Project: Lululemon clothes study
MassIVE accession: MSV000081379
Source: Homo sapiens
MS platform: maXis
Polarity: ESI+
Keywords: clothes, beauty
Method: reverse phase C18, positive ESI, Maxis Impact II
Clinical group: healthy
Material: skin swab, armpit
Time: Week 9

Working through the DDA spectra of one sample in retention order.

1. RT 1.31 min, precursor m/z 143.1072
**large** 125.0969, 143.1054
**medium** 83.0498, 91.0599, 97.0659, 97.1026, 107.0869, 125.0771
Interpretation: Likely formula C8H14O2 ([M+H]+, ion C8H15O2+).
Structure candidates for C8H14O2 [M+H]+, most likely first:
CCCC1CCCC(=O)O1 (0.43)
4-butyloxolan-2-one, CCCCC1COC(=O)C1 (0.09)
gamma-Octanolactone, CCCCC1CCC(=O)O1 (0.06)
other (0.42)
Annotated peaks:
83.0498 = C5H7O+
97.0659 = C6H9O+
97.1026 = C7H13+
107.0869 = C8H11+
125.0969 = C8H13O+
143.1054 = C8H15O2+ (precursor)

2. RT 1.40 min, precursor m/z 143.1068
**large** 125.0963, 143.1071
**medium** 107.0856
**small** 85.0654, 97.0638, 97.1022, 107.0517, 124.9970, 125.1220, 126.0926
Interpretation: Likely formula C8H14O2 ([M+H]+, ion C8H15O2+). Likely class: Lactones.
Structure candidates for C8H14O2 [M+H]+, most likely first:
CCCC1CCCC(=O)O1 (0.23)
gamma-Octanolactone, CCCCC1CCC(=O)O1 (0.12)
other (0.65)
Annotated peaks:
85.0654 = C5H9O+
97.0638 = C6H9O+
97.1022 = C7H13+
107.0856 = C8H11+
125.0963 = C8H13O+
143.1071 = C8H15O2+ (precursor)

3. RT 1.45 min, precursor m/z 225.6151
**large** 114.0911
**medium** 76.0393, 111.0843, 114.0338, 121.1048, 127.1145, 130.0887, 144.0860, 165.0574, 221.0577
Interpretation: Not annotated.

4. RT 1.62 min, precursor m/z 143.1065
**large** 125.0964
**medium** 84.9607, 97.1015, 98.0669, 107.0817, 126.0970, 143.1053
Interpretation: Likely formula C8H14O2 ([M+H]+, ion C8H15O2+).
Annotated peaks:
97.1015 = C7H13+
125.0964 = C8H13O+
143.1053 = C8H15O2+ (precursor)

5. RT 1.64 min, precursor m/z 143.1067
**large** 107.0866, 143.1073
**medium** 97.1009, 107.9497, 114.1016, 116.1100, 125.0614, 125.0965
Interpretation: Likely formula C8H14O2 ([M+H]+, ion C8H15O2+).
Structure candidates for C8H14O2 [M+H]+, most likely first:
gamma-Octanolactone, CCCCC1CCC(=O)O1 (0.23)
2,2,5,5-tetramethyloxolan-3-one, CC1(C)CC(=O)C(C)(C)O1 (0.03)
other (0.74)
Annotated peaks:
97.1009 = C7H13+
107.0866 = C8H11+
125.0965 = C8H13O+
143.1073 = C8H15O2+ (precursor)

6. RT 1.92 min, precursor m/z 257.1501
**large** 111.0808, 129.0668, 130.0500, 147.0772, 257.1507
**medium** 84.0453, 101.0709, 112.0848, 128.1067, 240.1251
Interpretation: The ion is C12H21N2O4+.
Annotated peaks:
84.0453 = C4H6NO+
101.0709 = C4H9N2O+
111.0808 = C7H11O+
128.1067 = C7H14NO+
129.0668 = C5H9N2O2+
130.0500 = C5H8NO3+
147.0772 = C5H11N2O3+
240.1251 = C12H18NO4+
257.1507 = C12H21N2O4+ (precursor)

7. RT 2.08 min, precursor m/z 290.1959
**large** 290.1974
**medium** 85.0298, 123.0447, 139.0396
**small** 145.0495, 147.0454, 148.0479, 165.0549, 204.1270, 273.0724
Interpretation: Unassigned.

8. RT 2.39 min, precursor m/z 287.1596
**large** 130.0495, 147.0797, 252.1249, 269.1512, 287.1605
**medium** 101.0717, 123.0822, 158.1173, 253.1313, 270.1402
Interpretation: Likely formula C13H22N2O5 ([M+H]+, ion C13H23N2O5+).
Annotated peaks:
101.0717 = C4H9N2O+
123.0822 = C8H11O+
130.0495 = C5H8NO3+
147.0797 = C10H11O+
158.1173 = C8H16NO2+
252.1249 = C13H18NO4+
269.1512 = C13H21N2O4+
287.1605 = C13H23N2O5+ (precursor)

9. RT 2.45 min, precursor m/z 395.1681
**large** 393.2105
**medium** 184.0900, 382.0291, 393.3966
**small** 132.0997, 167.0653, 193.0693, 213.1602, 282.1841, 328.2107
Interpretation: Unknown.

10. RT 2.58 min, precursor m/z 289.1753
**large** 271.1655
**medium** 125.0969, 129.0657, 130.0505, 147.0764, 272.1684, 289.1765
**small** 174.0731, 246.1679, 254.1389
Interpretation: Likely formula C13H24N2O5 ([M+H]+, ion C13H25N2O5+).
Structure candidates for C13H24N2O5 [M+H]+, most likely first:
5-amino-2-(3-hydroxyoctanoylamino)-5-oxopentanoic acid, CCCCCC(O)CC(=O)NC(CCC(N)=O)C(=O)O (in silico) (0.17)
CCCCC(C)(O)CC(=O)NC(CCC(N)=O)C(=O)O (0.06)
other (0.77)
Annotated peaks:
125.0969 = C8H13O+
129.0657 = C5H9N2O2+
130.0505 = C5H8NO3+
147.0764 = C5H11N2O3+
246.1679 = C12H24NO4+
254.1389 = C13H20NO4+
271.1655 = C13H23N2O4+
289.1765 = C13H25N2O5+ (precursor)

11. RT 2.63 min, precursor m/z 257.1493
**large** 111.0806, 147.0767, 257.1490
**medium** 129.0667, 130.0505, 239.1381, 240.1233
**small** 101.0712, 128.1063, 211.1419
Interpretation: Likely formula C12H20N2O4 ([M+H]+, ion C12H21N2O4+). Likely class: Carboxylic acids and derivatives.
Structure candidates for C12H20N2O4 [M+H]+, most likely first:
N(2)-[(2E)-3-methylhex-2-enoyl]-glutamine, CCCC(C)=CC(=O)NC(CCC(N)=O)C(=O)O (0.30)
5-amino-2-(hept-2-enoylamino)-5-oxopentanoic acid, CCCCC=CC(=O)NC(CCC(N)=O)C(=O)O (in silico) (0.03)
other (0.67)
Annotated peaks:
101.0712 = C4H9N2O+
111.0806 = C7H11O+
128.1063 = C7H14NO+
129.0667 = C5H9N2O2+
130.0505 = C5H8NO3+
147.0767 = C5H11N2O3+
211.1419 = C11H19N2O2+
239.1381 = C12H19N2O3+
240.1233 = C12H18NO4+
257.1490 = C12H21N2O4+ (precursor)

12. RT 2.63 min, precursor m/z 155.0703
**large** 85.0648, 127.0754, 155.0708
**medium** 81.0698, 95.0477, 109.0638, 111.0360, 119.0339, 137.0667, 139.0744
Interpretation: Likely formula C8H10O3 ([M+H]+, ion C8H11O3+).
Structure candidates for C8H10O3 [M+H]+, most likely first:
3-acetyl-3-methyl-4-methylideneoxolan-2-one, C=C1COC(=O)C1(C)C(C)=O (0.05)
3-but-2-en-2-yloxolane-2,5-dione, CC=C(C)C1CC(=O)OC1=O (0.04)
3-hydroxy-3a,4,5,7a-tetrahydro-3H-1-benzofuran-2-one, O=C1OC2C=CCCC2C1O (0.03)
other (0.88)
Annotated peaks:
81.0698 = C6H9+
85.0648 = C5H9O+
95.0477 = C6H7O+
109.0638 = C7H9O+
127.0754 = C7H11O2+
155.0708 = C8H11O3+ (precursor)
